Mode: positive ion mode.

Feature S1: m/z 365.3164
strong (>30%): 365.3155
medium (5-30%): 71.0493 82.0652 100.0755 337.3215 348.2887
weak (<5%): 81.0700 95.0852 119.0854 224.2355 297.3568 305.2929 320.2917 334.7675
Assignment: Level 4: C22H40N2O2 | [M+H]+. Observed at 453 s.
Assigned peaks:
  365.3155 = C22H41N2O2+ precursor
  348.2887 = C22H38NO2+ (loss of NH3)
  337.3215 = C21H41N2O+ (loss of CO)
  119.0854 = C9H11+
  100.0755 = C5H10NO+
  95.0852 = C7H11+
  82.0652 = C5H8N+
  81.0700 = C6H9+
  71.0493 = C4H7O+

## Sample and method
Source given for the study: environmental samples
Instrument: Q Exactive
Method: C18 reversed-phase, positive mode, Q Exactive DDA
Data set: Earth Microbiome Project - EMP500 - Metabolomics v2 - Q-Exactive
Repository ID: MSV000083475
